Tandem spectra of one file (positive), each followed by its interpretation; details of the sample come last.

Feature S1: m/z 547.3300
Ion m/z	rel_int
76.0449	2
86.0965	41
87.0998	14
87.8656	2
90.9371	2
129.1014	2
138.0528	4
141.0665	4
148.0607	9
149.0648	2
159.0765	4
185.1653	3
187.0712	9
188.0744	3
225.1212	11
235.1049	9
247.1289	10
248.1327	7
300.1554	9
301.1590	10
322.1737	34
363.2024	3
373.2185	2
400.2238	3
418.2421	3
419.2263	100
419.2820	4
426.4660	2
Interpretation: No confident match or formula. Observed at 99 s.

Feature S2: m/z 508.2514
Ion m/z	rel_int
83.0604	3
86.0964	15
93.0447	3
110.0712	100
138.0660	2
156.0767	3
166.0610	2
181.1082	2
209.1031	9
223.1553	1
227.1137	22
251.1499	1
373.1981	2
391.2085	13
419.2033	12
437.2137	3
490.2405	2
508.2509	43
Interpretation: Likely formula C22H33N7O7 ([M+H]+, ion C22H34N7O7+). Likely class: Polypeptides. Observed at 100 s.
Ranked candidates for C22H33N7O7 [M+H]+: CCC(C)C(NC(=O)CNC(=O)C1CCC(=O)N1)C(=O)NC(Cc1cnc[nH]1)C(=O)NC(C)C(=O)O (in silico): 0.21; something else: 0.79

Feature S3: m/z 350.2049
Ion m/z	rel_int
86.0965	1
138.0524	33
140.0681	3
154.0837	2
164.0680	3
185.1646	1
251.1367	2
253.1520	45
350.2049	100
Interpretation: Main product ions: 253.1520 C11H22N2NaO3+, 164.0680 C7H11NNaO2+, 154.0837 C6H13NNaO2+, 140.0681 C5H11NNaO2+, 138.0524 C5H9NNaO2+. Composition C16H29N3NaO4+; not identified further. Likely class: Carboxylic acids and derivatives. Possibly formed in the source. Observed at 101 s.

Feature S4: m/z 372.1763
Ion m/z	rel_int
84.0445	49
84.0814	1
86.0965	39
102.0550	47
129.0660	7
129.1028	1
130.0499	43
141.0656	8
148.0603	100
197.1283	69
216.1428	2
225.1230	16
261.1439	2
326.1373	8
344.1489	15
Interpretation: Likely formula C16H25N3O7 ([M+H]+, ion C16H26N3O7+). Likely class: Polypeptides. Observed at 105 s.
Ranked candidates: CC(C)CC(NC(=O)C1CCC(=O)N1)C(=O)NC(CCC(=O)O)C(=O)O as [M+H]+ (in silico): 0.15; Glu-Leu-Glu, CC(C)CC(NC(=O)C(N)CCC(=O)O)C(=O)NC(CCC(=O)O)C(=O)O as [M+H-H2O]+: 0.10; something else: 0.75

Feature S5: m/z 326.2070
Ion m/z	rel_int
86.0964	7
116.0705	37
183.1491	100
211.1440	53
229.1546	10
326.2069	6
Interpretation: Main product ions: 229.1546 C11H21N2O3+, 211.1440 C11H19N2O2+, 183.1491 C10H19N2O+, 116.0705 C5H10NO2+. Likely formula C16H27N3O4 ([M+H]+, ion C16H28N3O4+). Observed at 106 s.
Ranked candidates for C16H27N3O4 [M+H]+: Pro-Ile-Pro, CCC(C)C(NC(=O)C1CCCN1)C(=O)N1CCCC1C(=O)O: 0.47; Pro-Leu-Pro, CC(C)CC(NC(=O)C1CCCN1)C(=O)N1CCCC1C(=O)O: 0.14; something else: 0.39

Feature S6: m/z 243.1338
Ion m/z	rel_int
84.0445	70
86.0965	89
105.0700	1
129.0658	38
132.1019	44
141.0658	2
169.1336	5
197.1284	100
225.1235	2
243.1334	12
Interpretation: Composition C11H19N2O4+; not identified further. Likely class: Carboxylic acids and derivatives. Observed at 110 s.

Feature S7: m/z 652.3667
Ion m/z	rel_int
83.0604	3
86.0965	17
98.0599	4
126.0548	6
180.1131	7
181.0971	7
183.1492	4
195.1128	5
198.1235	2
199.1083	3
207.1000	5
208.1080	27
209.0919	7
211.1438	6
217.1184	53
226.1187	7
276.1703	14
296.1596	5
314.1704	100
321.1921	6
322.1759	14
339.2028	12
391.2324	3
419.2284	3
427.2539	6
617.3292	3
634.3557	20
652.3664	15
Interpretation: Likely formula C30H49N7O9 ([M+H]+, ion C30H50N7O9+). Likely class: Polypeptides. Observed at 114 s.
Ranked candidates for C30H49N7O9 [M+H]+: CC(C)CC(NC(=O)C1CCCN1C(=O)C(N)CCC(N)=O)C(=O)N1CCCC1C(=O)N1CCCC1C(=O)NC(C(=O)O)C(C)O (in silico): 0.16; something else: 0.84

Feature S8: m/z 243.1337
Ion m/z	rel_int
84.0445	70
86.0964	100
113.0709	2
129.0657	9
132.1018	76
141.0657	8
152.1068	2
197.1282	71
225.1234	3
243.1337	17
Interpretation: Assigned ions: 132.1018 C6H14NO2+, 86.0964 C5H12N+. Composition C11H19N2O4+; not identified further. Likely class: Carboxylic acids and derivatives. Observed at 117 s.

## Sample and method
Species: Bacillus subtilis
Instrument: Q Exactive
Study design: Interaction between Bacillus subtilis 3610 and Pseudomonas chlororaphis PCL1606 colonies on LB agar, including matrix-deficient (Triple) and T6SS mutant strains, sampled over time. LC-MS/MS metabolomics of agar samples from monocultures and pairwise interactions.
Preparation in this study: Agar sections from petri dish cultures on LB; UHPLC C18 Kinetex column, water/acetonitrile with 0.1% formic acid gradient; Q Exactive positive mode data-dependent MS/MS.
Run details: genotype: wild type; time: 24 h; medium: LB agar
Project: Pseud Bac timecourse 2
